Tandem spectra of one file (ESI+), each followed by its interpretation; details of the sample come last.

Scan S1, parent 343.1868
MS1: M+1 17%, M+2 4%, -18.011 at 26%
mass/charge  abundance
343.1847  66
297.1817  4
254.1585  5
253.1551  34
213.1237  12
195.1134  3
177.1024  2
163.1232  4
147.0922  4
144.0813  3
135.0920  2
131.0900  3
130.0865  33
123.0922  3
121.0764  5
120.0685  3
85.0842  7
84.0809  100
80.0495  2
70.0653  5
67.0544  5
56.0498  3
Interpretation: No confident match or formula. tR 20.4 min. Energy setting: 53.

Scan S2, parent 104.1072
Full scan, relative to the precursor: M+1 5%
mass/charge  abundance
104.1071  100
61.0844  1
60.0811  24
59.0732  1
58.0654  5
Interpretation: Best structure, with high confidence: Choline, C[N+](C)(C)CCO (C5H14NO, [M]+). Class: Organonitrogen compounds. tR 20.4 min. Energy setting: 53.
Peak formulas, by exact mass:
m/z 58.0654 C3H8N+ dimethyliminium
m/z 60.0811 C3H10N+ protonated trimethylamine
m/z 104.1071 C5H14NO+ precursor
Chance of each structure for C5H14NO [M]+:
Choline, C[N+](C)(C)CCO, p=0.93
not listed, p=0.07

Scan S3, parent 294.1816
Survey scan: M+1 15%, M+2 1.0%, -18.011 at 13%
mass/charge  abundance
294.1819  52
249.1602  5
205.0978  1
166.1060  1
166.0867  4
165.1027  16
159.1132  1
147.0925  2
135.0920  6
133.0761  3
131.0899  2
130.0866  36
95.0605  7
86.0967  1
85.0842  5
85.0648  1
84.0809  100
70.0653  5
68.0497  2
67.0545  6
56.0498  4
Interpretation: The ion is C15H24N3O3+. tR 20.4 min. Energy setting: 53.
Peak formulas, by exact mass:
m/z 67.0545 C5H7+
m/z 70.0653 C4H8N+
m/z 84.0809 C5H10N+
m/z 95.0605 C5H7N2+ (loss of C10H17NO3)
m/z 130.0866 C6H12NO2+ (loss of C9H12N2O)
m/z 135.0920 C8H11N2+ (loss of C7H13NO3)
m/z 165.1027 C9H13N2O+ (loss of C6H11NO2)
m/z 166.0867 C9H12NO2+ (loss of C6H12N2O)
m/z 249.1602 C14H21N2O2+ (loss of CH3NO)
m/z 294.1819 C15H24N3O3+ precursor

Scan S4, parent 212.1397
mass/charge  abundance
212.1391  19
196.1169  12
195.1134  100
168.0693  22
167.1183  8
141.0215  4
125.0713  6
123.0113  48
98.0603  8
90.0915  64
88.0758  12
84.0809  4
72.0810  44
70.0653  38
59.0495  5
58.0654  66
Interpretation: The ion is C10H18N3O2+. tR 20.4 min. Energy setting: 53.
Peak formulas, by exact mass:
m/z 58.0654 C3H8N+ (loss of C7H10N2O2)
m/z 59.0495 C3H7O+ (loss of C7H11N3O)
m/z 70.0653 C4H8N+ (loss of C6H10N2O2)
m/z 72.0810 C4H10N+ (loss of C6H8N2O2)
m/z 84.0809 C5H10N+ (loss of C5H8N2O2)
m/z 88.0758 C4H10NO+ (loss of C6H8N2O)
m/z 90.0915 C4H12NO+ (loss of C6H6N2O)
m/z 98.0603 C5H8NO+ (loss of C5H10N2O)
m/z 125.0713 C6H9N2O+ (loss of C4H9NO)
m/z 167.1183 C9H15N2O+ (loss of CH3NO)
m/z 195.1134 C10H15N2O2+ (loss of NH3)
m/z 212.1391 C10H18N3O2+ precursor
Chance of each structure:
NCCCC1NC(=O)C2CCCN2C1=O as [M+H]+, p=0.07
O=C1C2CCCN2C(=O)C2CCCN12 as [M+NH4]+, p=0.05
not listed, p=0.88

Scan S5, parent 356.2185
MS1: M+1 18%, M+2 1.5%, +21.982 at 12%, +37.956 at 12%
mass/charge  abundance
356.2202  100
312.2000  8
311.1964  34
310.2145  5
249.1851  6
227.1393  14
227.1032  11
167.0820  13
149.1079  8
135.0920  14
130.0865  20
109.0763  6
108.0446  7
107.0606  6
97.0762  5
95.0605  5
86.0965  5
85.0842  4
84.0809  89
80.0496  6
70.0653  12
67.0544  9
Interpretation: Ion formula probably C17H30N3O5+. tR 20.4 min. Energy setting: 53.
Peak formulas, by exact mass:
m/z 67.0544 C5H7+
m/z 70.0653 C4H8N+
m/z 80.0496 C5H6N+
m/z 84.0809 C5H10N+
m/z 86.0965 C5H12N+
m/z 95.0605 C5H7N2+
m/z 97.0762 C5H9N2+
m/z 107.0606 C6H7N2+
m/z 108.0446 C6H6NO+
m/z 109.0763 C6H9N2+
m/z 130.0865 C6H12NO2+
m/z 135.0920 C8H11N2+
m/z 149.1079 C9H13N2+
m/z 167.0820 C8H11N2O2+ (loss of C9H19NO3)
m/z 227.1032 C10H15N2O4+ (loss of C7H15NO)
m/z 227.1393 C11H19N2O3+ (loss of C6H11NO2)
m/z 249.1851 C16H25O2+ (loss of CH5N3O3)
m/z 311.1964 C16H27N2O4+ (loss of CH3NO)
m/z 356.2202 C17H30N3O5+ precursor

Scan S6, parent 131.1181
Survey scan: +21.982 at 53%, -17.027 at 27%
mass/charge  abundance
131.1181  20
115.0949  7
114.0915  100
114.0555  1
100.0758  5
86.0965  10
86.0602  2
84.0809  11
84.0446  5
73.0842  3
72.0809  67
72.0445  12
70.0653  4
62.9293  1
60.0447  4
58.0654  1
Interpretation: Level 2: N-acetylputrescine | C6H14N2O | [M+H]+ | CC(=O)NCCCCN. Compound class: Carboximidic acids and derivatives. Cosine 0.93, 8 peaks. tR 20.5 min. Energy setting: 53.
Peak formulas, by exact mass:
m/z 60.0447 C2H6NO+ (loss of C4H9N)
m/z 72.0445 C3H6NO+ (loss of C3H9N)
m/z 72.0809 C4H10N+ (*CCCCN)
m/z 84.0809 C5H10N+ (loss of CH5NO)
m/z 86.0965 C5H12N+ (loss of CH3NO)
m/z 114.0915 C6H12NO+ (loss of NH3)
m/z 131.1181 C6H15N2O+ precursor

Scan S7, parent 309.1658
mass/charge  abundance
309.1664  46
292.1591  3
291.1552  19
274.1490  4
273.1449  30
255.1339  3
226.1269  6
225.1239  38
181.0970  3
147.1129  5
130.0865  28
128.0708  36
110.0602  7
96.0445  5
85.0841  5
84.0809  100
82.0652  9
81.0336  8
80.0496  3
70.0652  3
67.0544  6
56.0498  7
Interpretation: Neutral formula C12H24N2O7 ([M+H]+); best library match fructosyl-lysine, SMILES NC(CCCCNCC(=O)C(O)C(O)C(O)CO)C(=O)O. tR 20.5 min. Energy setting: 53.
Peak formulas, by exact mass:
m/z 80.0496 C5H6N+
m/z 81.0336 C5H5O+
m/z 82.0652 C5H8N+
m/z 84.0809 C5H10N+
m/z 96.0445 C5H6NO+
m/z 110.0602 C6H8NO+ (loss of C6H17NO6)
m/z 128.0708 C6H10NO2+ (loss of C6H15NO5)
m/z 130.0865 C6H12NO2+ (*CCCCC(N)C(=O)O)
m/z 147.1129 C6H15N2O2+ (*NCCCCC(N)C(=O)O)
m/z 225.1239 C11H17N2O3+ (loss of CH8O4)
m/z 255.1339 C12H19N2O4+ (loss of 3 H2O)
m/z 273.1449 C12H21N2O5+ (loss of 2 H2O)
m/z 291.1552 C12H23N2O6+ (loss of H2O)
m/z 309.1664 C12H25N2O7+ precursor

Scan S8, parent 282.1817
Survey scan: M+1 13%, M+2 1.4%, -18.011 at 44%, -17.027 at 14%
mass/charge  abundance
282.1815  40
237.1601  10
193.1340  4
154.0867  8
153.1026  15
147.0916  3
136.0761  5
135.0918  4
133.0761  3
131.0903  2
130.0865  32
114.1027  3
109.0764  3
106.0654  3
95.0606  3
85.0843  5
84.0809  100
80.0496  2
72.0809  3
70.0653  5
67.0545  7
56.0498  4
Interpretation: The ion is C14H24N3O3+. Class: Carboxylic acids and derivatives. tR 20.5 min. Energy setting: 53.
Peak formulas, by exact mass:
m/z 67.0545 C5H7+
m/z 70.0653 C4H8N+
m/z 84.0809 C5H10N+ (loss of C9H14N2O3)
m/z 130.0865 C6H12NO2+ (loss of C8H12N2O)
m/z 136.0761 C8H10NO+ (loss of C6H14N2O2)
m/z 153.1026 C8H13N2O+ (loss of C6H11NO2)
m/z 154.0867 C8H12NO2+ (loss of C6H12N2O)
m/z 193.1340 C11H17N2O+ (loss of C3H7NO2)
m/z 237.1601 C13H21N2O2+ (loss of CH3NO)
m/z 282.1815 C14H24N3O3+ precursor

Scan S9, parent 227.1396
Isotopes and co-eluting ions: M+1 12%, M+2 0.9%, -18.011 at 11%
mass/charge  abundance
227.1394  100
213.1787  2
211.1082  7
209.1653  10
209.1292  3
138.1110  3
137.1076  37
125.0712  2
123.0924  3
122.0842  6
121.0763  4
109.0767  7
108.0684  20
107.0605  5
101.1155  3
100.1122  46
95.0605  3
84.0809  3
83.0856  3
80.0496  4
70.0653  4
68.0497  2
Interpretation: Ion formula probably C11H19N2O3+. tR 20.5 min. Energy setting: 53.
Peak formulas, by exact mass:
m/z 68.0497 C4H6N+ (loss of C7H13NO3)
m/z 70.0653 C4H8N+ (loss of C7H11NO3)
m/z 80.0496 C5H6N+ (loss of C6H13NO3)
m/z 83.0856 C6H11+ (loss of C5H8N2O3)
m/z 84.0809 C5H10N+ (loss of C6H9NO3)
m/z 95.0605 C5H7N2+ (loss of C6H12O3)
m/z 100.1122 C6H14N+ (loss of C5H5NO3)
m/z 107.0605 C6H7N2+ (loss of C5H12O3)
m/z 108.0684 C6H8N2+•
m/z 109.0767 C6H9N2+ (loss of C5H10O3)
m/z 121.0763 C7H9N2+ (loss of C4H10O3)
m/z 122.0842 C7H10N2+•
m/z 123.0924 C7H11N2+ (loss of C4H8O3)
m/z 125.0712 C6H9N2O+ (loss of C5H10O2)
m/z 137.1076 C8H13N2+ (loss of C3H6O3)
m/z 209.1292 C11H17N2O2+ (loss of H2O)
m/z 211.1082 C10H15N2O3+ (loss of CH4)
m/z 227.1394 C11H19N2O3+ precursor

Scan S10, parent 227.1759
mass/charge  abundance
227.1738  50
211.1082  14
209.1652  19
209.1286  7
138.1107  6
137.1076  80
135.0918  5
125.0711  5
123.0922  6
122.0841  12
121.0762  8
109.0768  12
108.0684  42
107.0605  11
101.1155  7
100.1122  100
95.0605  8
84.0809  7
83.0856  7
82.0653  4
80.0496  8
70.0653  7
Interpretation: The ion is C12H23N2O2+. tR 20.5 min. Energy setting: 53.
Peak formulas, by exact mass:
m/z 70.0653 C4H8N+ (loss of C8H15NO2)
m/z 80.0496 C5H6N+ (loss of C7H17NO2)
m/z 82.0653 C5H8N+ (loss of C7H15NO2)
m/z 83.0856 C6H11+ (loss of C6H12N2O2)
m/z 84.0809 C5H10N+ (loss of C7H13NO2)
m/z 95.0605 C5H7N2+ (loss of C7H16O2)
m/z 100.1122 C6H14N+ (loss of C6H9NO2)
m/z 107.0605 C6H7N2+ (loss of C6H16O2)
m/z 108.0684 C6H8N2+•
m/z 109.0768 C6H9N2+ (loss of C6H14O2)
m/z 121.0762 C7H9N2+ (loss of C5H14O2)
m/z 122.0841 C7H10N2+•
m/z 123.0922 C7H11N2+ (loss of C5H12O2)
m/z 125.0711 C6H9N2O+ (loss of C6H14O)
m/z 137.1076 C8H13N2+ (loss of C4H10O2)
m/z 209.1652 C12H21N2O+ (loss of H2O)
m/z 227.1738 C12H23N2O2+ precursor
Chance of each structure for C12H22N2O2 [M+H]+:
1,8-diazacyclotetradecane-2,7-dione, O=C1CCCCC(=O)NCCCCCCN1, p=0.22
not listed, p=0.78

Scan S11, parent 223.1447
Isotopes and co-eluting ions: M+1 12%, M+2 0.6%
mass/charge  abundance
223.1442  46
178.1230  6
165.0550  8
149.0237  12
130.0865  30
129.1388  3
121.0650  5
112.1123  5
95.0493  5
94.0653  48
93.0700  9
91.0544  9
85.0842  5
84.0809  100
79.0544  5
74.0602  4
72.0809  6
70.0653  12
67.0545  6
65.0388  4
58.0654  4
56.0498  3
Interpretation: The ion is C12H19N2O2+. Class: Carboxylic acids and derivatives. tR 20.5 min. Energy setting: 53.
Peak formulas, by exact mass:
m/z 58.0654 C3H8N+ (loss of C9H11NO2)
m/z 67.0545 C5H7+ (loss of C7H12N2O2)
m/z 70.0653 C4H8N+ (loss of C8H11NO2)
m/z 72.0809 C4H10N+ (loss of C8H9NO2)
m/z 74.0602 C3H8NO+ (loss of C9H11NO)
m/z 79.0544 C6H7+ (loss of C6H12N2O2)
m/z 84.0809 C5H10N+ (loss of C7H9NO2)
m/z 91.0544 C7H7+ (loss of C5H12N2O2)
m/z 93.0700 C7H9+ (loss of C5H10N2O2)
m/z 94.0653 C6H8N+ (loss of C6H11NO2)
m/z 95.0493 C6H7O+ (loss of C6H12N2O)
m/z 112.1123 C7H14N+ (loss of C5H5NO2)
m/z 121.0650 C8H9O+ (loss of C4H10N2O)
m/z 130.0865 C6H12NO2+ (loss of C6H7N)
m/z 178.1230 C11H16NO+ (loss of CH3NO)
m/z 223.1442 C12H19N2O2+ precursor

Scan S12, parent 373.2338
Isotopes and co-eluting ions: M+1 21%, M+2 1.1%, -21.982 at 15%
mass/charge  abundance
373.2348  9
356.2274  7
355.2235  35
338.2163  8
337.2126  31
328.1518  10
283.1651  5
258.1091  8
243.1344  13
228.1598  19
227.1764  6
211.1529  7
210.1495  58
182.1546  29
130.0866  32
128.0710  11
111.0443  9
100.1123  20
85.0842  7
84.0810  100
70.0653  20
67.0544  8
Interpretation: C18H33N2O6+; most likely C18H32N2O6 as [M+H]+. No structure assigned. tR 20.6 min. Energy setting: 53.
Peak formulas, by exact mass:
m/z 67.0544 C5H7+
m/z 70.0653 C4H8N+
m/z 84.0810 C5H10N+
m/z 100.1123 C6H14N+
m/z 111.0443 C6H7O2+
m/z 128.0710 C6H10NO2+
m/z 130.0866 C6H12NO2+
m/z 182.1546 C11H20NO+ (loss of C7H13NO5)
m/z 210.1495 C12H20NO2+ (loss of C6H13NO4)
m/z 227.1764 C12H23N2O2+ (loss of C6H10O4)
m/z 228.1598 C12H22NO3+ (loss of C6H11NO3)
m/z 243.1344 C11H19N2O4+ (loss of C7H14O2)
m/z 283.1651 C14H23N2O4+ (loss of C4H10O2)
m/z 337.2126 C18H29N2O4+ (loss of 2 H2O)
m/z 355.2235 C18H31N2O5+ (loss of H2O)
m/z 373.2348 C18H33N2O6+ precursor
Chance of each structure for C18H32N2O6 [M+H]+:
O=C(O)CCCCC(=O)NCCCCCCNC(=O)CCCCC(=O)O, p=0.25
not listed, p=0.75

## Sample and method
Organism listed for the study: Mus musculus
Mass spectrometer: Thermo Q Exactive Orbitrap
Sample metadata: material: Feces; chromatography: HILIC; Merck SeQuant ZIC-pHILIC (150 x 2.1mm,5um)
Title: Human to mouse microbiota transfer model demonstrates disease-modifying effects of the short-chain fatty acid biotherapy modified microbiota
